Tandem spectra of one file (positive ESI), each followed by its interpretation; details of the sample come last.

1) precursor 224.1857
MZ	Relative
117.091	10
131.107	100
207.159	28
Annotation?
Ion C10H26NO4+, likely [M+NH4]+ of C10H22O4; structure open. Retention 283 s.
Fragment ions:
- 207.159 = C10H23O4+
- 131.107 = C7H15O2+
- 117.091 = C6H13O2+
Candidates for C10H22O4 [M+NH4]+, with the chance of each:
- COCC(C)OCC(C)OCC(C)O: 0.08
- 3-[3-(3-methoxypropoxy)propoxy]propan-1-ol, COCCCOCCCOCCCO: 0.07
- 1-[1-(2-methoxypropoxy)propan-2-yloxy]propan-2-ol, COC(C)COCC(C)OCC(C)O: 0.07
- 1-[2-(2-methoxypropoxy)propoxy]propan-2-ol, COC(C)COC(C)COCC(C)O: 0.03
- other: 0.75

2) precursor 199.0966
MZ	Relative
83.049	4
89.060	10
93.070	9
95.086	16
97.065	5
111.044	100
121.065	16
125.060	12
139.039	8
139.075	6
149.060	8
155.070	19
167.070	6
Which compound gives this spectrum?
The ion is C10H15O4+. Retention 283 s.
Fragment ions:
- 167.070 = C9H11O3+
- 155.070 = C8H11O3+
- 149.060 = C9H9O2+
- 139.075 = C8H11O2+
- 139.039 = C7H7O3+
- 125.060 = C7H9O2+
- 121.065 = C8H9O+
- 111.044 = C6H7O2+
- 97.065 = C6H9O+
- 95.086 = C7H11+
- 93.070 = C7H9+
- 89.060 = C4H9O2+
- 83.049 = C5H7O+

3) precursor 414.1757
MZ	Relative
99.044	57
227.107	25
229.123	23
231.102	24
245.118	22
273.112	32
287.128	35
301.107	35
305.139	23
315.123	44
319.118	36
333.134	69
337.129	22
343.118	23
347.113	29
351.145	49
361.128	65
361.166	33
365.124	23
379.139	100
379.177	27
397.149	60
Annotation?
Ion C19H28NO9+, likely [M+NH4]+ of C19H24O9; structure open. Retention 283 s.
Fragment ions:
- 397.149 = C19H25O9+
- 379.139 = C19H23O8+
- 365.124 = C18H21O8+
- 361.128 = C19H21O7+
- 351.145 = C18H23O7+
- 347.113 = C18H19O7+
- 343.118 = C19H19O6+
- 337.129 = C17H21O7+
- 333.134 = C18H21O6+
- 319.118 = C17H19O6+
- 315.123 = C18H19O5+
- 305.139 = C17H21O5+
- 301.107 = C17H17O5+
- 287.128 = C17H19O4+
- 273.112 = C16H17O4+
- 245.118 = C15H17O3+
- 231.102 = C14H15O3+
- 229.123 = C15H17O2+
- 227.107 = C15H15O2+
- 99.044 = C5H7O2+

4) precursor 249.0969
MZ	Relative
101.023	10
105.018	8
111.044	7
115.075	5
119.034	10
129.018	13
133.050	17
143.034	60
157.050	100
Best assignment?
Ion C10H17O7+, likely [M+H]+ of C10H16O7; structure open. Retention 284 s.
Fragment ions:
- 157.050 = C7H9O4+
- 143.034 = C6H7O4+
- 133.050 = C5H9O4+
- 129.018 = C5H5O4+
- 119.034 = C4H7O4+
- 115.075 = C6H11O2+
- 111.044 = C6H7O2+
- 105.018 = C3H5O4+
- 101.023 = C4H5O3+
Candidates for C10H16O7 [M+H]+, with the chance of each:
- 5-ethoxy-3-ethoxycarbonyl-3-hydroxy-5-oxopentanoic acid, CCOC(=O)CC(O)(CC(=O)O)C(=O)OCC: 0.05
- CCOC(=O)CC(O)(CC(=O)OC)C(=O)OC (in silico): 0.05
- CCOC(=O)C(O)(CC(=O)OC)CC(=O)OC: 0.04
- other: 0.86

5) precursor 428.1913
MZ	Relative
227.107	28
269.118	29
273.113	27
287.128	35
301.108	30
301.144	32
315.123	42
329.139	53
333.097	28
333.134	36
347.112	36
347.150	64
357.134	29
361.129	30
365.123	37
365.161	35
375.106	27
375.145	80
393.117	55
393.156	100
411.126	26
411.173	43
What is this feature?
Ion C20H30NO9+, likely [M+NH4]+ of C20H26O9; structure open. Retention 285 s.
Fragment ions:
- 393.156 = C20H25O8+
- 375.145 = C20H23O7+
- 365.161 = C19H25O7+
- 365.123 = C18H21O8+
- 361.129 = C19H21O7+
- 357.134 = C20H21O6+
- 347.150 = C19H23O6+
- 347.112 = C18H19O7+
- 333.134 = C18H21O6+
- 333.097 = C17H17O7+
- 329.139 = C19H21O5+
- 315.123 = C18H19O5+
- 301.144 = C18H21O4+
- 301.108 = C17H17O5+
- 287.128 = C17H19O4+
- 269.118 = C17H17O3+
- 227.107 = C15H15O2+

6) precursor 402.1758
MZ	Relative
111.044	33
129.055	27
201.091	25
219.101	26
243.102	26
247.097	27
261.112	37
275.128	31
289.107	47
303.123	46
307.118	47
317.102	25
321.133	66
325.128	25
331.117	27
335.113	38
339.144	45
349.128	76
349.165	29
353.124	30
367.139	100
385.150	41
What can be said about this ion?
Ion C18H28NO9+, likely [M+NH4]+ of C18H24O9; structure open. Retention 285 s.
Fragment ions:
- 385.150 = C18H25O9+
- 367.139 = C18H23O8+
- 353.124 = C17H21O8+
- 349.128 = C18H21O7+
- 339.144 = C17H23O7+
- 335.113 = C17H19O7+
- 331.117 = C18H19O6+
- 325.128 = C16H21O7+
- 321.133 = C17H21O6+
- 317.102 = C17H17O6+
- 307.118 = C16H19O6+
- 303.123 = C17H19O5+
- 289.107 = C16H17O5+
- 275.128 = C16H19O4+
- 261.112 = C15H17O4+
- 243.102 = C15H15O3+
- 219.101 = C13H15O3+
- 201.091 = C13H13O2+
- 129.055 = C6H9O3+
- 111.044 = C6H7O2+

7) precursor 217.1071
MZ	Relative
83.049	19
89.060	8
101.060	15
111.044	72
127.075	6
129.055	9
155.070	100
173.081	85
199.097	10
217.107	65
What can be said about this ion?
The ion is C10H17O5+. Possibly formed in the source. Retention 286 s.
Fragment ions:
- 217.107 = C10H17O5+ precursor
- 199.097 = C10H15O4+
- 173.081 = C8H13O4+
- 155.070 = C8H11O3+
- 129.055 = C6H9O3+
- 127.075 = C7H11O2+
- 111.044 = C6H7O2+
- 101.060 = C5H9O2+
- 89.060 = C4H9O2+
- 83.049 = C5H7O+

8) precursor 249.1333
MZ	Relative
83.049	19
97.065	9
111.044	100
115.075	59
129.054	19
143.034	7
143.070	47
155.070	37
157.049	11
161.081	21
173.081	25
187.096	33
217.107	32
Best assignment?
Ion C11H21O6+, likely [M+H]+ of C11H20O6; structure open. Retention 286 s.
Fragment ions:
- 217.107 = C10H17O5+
- 187.096 = C9H15O4+
- 173.081 = C8H13O4+
- 161.081 = C7H13O4+
- 155.070 = C8H11O3+
- 143.070 = C7H11O3+
- 129.054 = C6H9O3+
- 115.075 = C6H11O2+
- 111.044 = C6H7O2+
- 97.065 = C6H9O+
- 83.049 = C5H7O+
Candidates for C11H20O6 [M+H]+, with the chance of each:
- 6-O-[2-(2-hydroxyethoxy)ethyl] 1-O-methyl hexanedioate, COC(=O)CCCCC(=O)OCCOCCO (in silico): 0.13
- O=C(O)CCCCCC(=O)OCCOCCO (in silico): 0.04
- other: 0.83

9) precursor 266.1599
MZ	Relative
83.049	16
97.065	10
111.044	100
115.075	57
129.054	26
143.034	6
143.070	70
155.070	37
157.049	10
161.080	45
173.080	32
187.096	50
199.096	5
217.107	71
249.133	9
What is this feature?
Ion C11H24NO6+, likely [M+NH4]+ of C11H20O6; structure open. Retention 286 s.
Fragment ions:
- 249.133 = C11H21O6+
- 217.107 = C10H17O5+
- 199.096 = C10H15O4+
- 187.096 = C9H15O4+
- 173.080 = C8H13O4+
- 161.080 = C7H13O4+
- 155.070 = C8H11O3+
- 143.070 = C7H11O3+
- 143.034 = C6H7O4+
- 129.054 = C6H9O3+
- 115.075 = C6H11O2+
- 111.044 = C6H7O2+
- 97.065 = C6H9O+
- 83.049 = C5H7O+
Candidates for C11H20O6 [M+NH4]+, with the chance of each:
- 6-O-[2-(2-hydroxyethoxy)ethyl] 1-O-methyl hexanedioate, COC(=O)CCCCC(=O)OCCOCCO (in silico): 0.15
- O=C(O)CCCCCC(=O)OCCOCCO (in silico): 0.03
- other: 0.82

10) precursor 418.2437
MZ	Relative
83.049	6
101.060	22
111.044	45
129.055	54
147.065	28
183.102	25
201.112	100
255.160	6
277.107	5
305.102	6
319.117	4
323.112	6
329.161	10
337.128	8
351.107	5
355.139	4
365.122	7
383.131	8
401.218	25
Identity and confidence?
The ion is C20H36NO8+. Retention 288 s.
Fragment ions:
- 401.218 = C20H33O8+
- 329.161 = C16H25O7+
- 255.160 = C14H23O4+
- 201.112 = C10H17O4+
- 183.102 = C10H15O3+
- 147.065 = C6H11O4+
- 129.055 = C6H9O3+
- 111.044 = C6H7O2+
- 101.060 = C5H9O2+
- 83.049 = C5H7O+

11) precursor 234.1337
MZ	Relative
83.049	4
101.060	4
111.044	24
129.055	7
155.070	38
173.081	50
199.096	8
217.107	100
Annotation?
The ion is C10H20NO5+. Retention 288 s.
Fragment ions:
- 217.107 = C10H17O5+
- 199.096 = C10H15O4+
- 173.081 = C8H13O4+
- 155.070 = C8H11O3+
- 129.055 = C6H9O3+
- 111.044 = C6H7O2+
- 101.060 = C5H9O2+
- 83.049 = C5H7O+

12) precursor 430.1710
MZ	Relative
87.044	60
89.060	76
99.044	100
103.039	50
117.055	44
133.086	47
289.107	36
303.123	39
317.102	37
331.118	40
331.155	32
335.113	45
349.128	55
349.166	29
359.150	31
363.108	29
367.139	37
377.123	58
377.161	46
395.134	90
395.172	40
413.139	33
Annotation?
Ion C19H28NO10+, likely [M+NH4]+ of C19H24O10; structure open. Retention 288 s.
Fragment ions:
- 395.134 = C19H23O9+
- 377.123 = C19H21O8+
- 367.139 = C18H23O8+
- 363.108 = C18H19O8+
- 349.128 = C18H21O7+
- 335.113 = C17H19O7+
- 331.118 = C18H19O6+
- 317.102 = C17H17O6+
- 303.123 = C17H19O5+
- 289.107 = C16H17O5+
- 133.086 = C6H13O3+
- 117.055 = C5H9O3+
- 103.039 = C4H7O3+
- 99.044 = C5H7O2+
- 89.060 = C4H9O2+
- 87.044 = C4H7O2+

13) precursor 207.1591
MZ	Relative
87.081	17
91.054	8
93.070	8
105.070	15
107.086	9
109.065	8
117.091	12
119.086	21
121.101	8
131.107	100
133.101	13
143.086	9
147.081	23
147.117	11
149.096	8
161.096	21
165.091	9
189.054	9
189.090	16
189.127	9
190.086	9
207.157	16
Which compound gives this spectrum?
Ion C10H23O4+, likely [M+H]+ of C10H22O4; structure open. Likely class: Organooxygen compounds. Retention 289 s.
Fragment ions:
- 207.157 = C10H23O4+ precursor
- 131.107 = C7H15O2+
- 121.101 = C9H13+
- 119.086 = C9H11+
- 117.091 = C6H13O2+
- 109.065 = C7H9O+
- 107.086 = C8H11+
- 105.070 = C8H9+
- 93.070 = C7H9+
- 91.054 = C7H7+
- 87.081 = C5H11O+

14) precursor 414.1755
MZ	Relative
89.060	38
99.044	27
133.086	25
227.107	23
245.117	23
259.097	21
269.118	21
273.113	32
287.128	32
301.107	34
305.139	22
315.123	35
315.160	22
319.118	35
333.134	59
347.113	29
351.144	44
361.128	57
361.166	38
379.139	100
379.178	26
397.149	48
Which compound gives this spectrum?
Ion C19H28NO9+, likely [M+NH4]+ of C19H24O9; structure open. Retention 290 s.
Fragment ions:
- 397.149 = C19H25O9+
- 379.139 = C19H23O8+
- 361.128 = C19H21O7+
- 351.144 = C18H23O7+
- 347.113 = C18H19O7+
- 333.134 = C18H21O6+
- 319.118 = C17H19O6+
- 315.123 = C18H19O5+
- 305.139 = C17H21O5+
- 301.107 = C17H17O5+
- 287.128 = C17H19O4+
- 273.113 = C16H17O4+
- 269.118 = C17H17O3+
- 245.117 = C15H17O3+
- 227.107 = C15H15O2+
- 133.086 = C6H13O3+
- 99.044 = C5H7O2+
- 89.060 = C4H9O2+

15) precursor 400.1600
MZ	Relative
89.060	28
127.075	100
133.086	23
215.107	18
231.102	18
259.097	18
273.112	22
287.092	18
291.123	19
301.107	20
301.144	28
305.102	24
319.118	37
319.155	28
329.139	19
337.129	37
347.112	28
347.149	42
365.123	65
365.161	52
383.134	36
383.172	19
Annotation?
Ion C18H26NO9+, likely [M+NH4]+ of C18H22O9; structure open. Retention 290 s.
Fragment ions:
- 383.134 = C18H23O9+
- 365.123 = C18H21O8+
- 347.112 = C18H19O7+
- 337.129 = C17H21O7+
- 319.118 = C17H19O6+
- 305.102 = C16H17O6+
- 301.107 = C17H17O5+
- 291.123 = C16H19O5+
- 287.092 = C16H15O5+
- 273.112 = C16H17O4+
- 259.097 = C15H15O4+
- 231.102 = C14H15O3+
- 215.107 = C14H15O2+
- 133.086 = C6H13O3+
- 127.075 = C7H11O2+
- 89.060 = C4H9O2+

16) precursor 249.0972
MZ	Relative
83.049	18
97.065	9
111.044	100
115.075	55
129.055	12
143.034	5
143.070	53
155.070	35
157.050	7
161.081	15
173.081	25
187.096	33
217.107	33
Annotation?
The ion is C10H17O7+. Retention 291 s.
Fragment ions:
- 187.096 = C9H15O4+
- 173.081 = C8H13O4+
- 161.081 = C7H13O4+
- 157.050 = C7H9O4+
- 155.070 = C8H11O3+
- 143.070 = C7H11O3+
- 143.034 = C6H7O4+
- 129.055 = C6H9O3+
- 115.075 = C6H11O2+
- 111.044 = C6H7O2+
- 97.065 = C6H9O+
- 83.049 = C5H7O+

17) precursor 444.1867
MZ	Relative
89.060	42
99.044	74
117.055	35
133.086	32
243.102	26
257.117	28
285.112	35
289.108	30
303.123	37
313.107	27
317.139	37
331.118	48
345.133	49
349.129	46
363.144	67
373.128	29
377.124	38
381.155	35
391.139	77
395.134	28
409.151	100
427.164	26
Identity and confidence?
Ion C20H30NO10+, likely [M+NH4]+ of C20H26O10; structure open. Retention 291 s.
Fragment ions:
- 409.151 = C20H25O9+
- 395.134 = C19H23O9+
- 391.139 = C20H23O8+
- 381.155 = C19H25O8+
- 377.124 = C19H21O8+
- 373.128 = C20H21O7+
- 363.144 = C19H23O7+
- 349.129 = C18H21O7+
- 345.133 = C19H21O6+
- 331.118 = C18H19O6+
- 317.139 = C18H21O5+
- 313.107 = C18H17O5+
- 303.123 = C17H19O5+
- 285.112 = C17H17O4+
- 243.102 = C15H15O3+
- 133.086 = C6H13O3+
- 117.055 = C5H9O3+
- 99.044 = C5H7O2+
- 89.060 = C4H9O2+

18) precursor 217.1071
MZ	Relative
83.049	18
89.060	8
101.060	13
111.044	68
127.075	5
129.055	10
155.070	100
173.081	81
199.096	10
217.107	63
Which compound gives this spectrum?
The ion is C10H17O5+. Possibly formed in the source. Retention 292 s.
Fragment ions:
- 217.107 = C10H17O5+ precursor
- 199.096 = C10H15O4+
- 173.081 = C8H13O4+
- 155.070 = C8H11O3+
- 129.055 = C6H9O3+
- 127.075 = C7H11O2+
- 111.044 = C6H7O2+
- 101.060 = C5H9O2+
- 89.060 = C4H9O2+
- 83.049 = C5H7O+

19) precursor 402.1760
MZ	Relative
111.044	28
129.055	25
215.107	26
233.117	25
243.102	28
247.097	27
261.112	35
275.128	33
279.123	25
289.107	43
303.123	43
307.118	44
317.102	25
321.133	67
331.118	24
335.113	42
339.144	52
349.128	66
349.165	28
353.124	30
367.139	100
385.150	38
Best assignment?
Ion C18H28NO9+, likely [M+NH4]+ of C18H24O9; structure open. Retention 292 s.
Fragment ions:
- 385.150 = C18H25O9+
- 367.139 = C18H23O8+
- 353.124 = C17H21O8+
- 349.128 = C18H21O7+
- 339.144 = C17H23O7+
- 335.113 = C17H19O7+
- 331.118 = C18H19O6+
- 321.133 = C17H21O6+
- 317.102 = C17H17O6+
- 307.118 = C16H19O6+
- 303.123 = C17H19O5+
- 289.107 = C16H17O5+
- 279.123 = C15H19O5+
- 275.128 = C16H19O4+
- 261.112 = C15H17O4+
- 243.102 = C15H15O3+
- 233.117 = C14H17O3+
- 215.107 = C14H15O2+
- 129.055 = C6H9O3+
- 111.044 = C6H7O2+

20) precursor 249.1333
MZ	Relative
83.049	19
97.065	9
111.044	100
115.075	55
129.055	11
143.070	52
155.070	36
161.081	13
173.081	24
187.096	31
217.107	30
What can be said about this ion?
The ion is C11H21O6+. Retention 293 s.
Fragment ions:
- 217.107 = C10H17O5+
- 187.096 = C9H15O4+
- 173.081 = C8H13O4+
- 161.081 = C7H13O4+
- 155.070 = C8H11O3+
- 143.070 = C7H11O3+
- 129.055 = C6H9O3+
- 115.075 = C6H11O2+
- 111.044 = C6H7O2+
- 97.065 = C6H9O+
- 83.049 = C5H7O+

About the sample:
Source given for the study: environmental samples
Instrument: Q Exactive
Study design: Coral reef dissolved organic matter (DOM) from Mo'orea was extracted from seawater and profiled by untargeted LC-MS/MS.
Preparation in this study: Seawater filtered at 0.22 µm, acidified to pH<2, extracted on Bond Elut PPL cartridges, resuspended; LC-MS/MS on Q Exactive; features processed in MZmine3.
Method: Q Exactive LC-MS/MS, PPL extract
Setting: coral reef, Mo'orea
Material: seawater DOM (PPL extract)
Dataset: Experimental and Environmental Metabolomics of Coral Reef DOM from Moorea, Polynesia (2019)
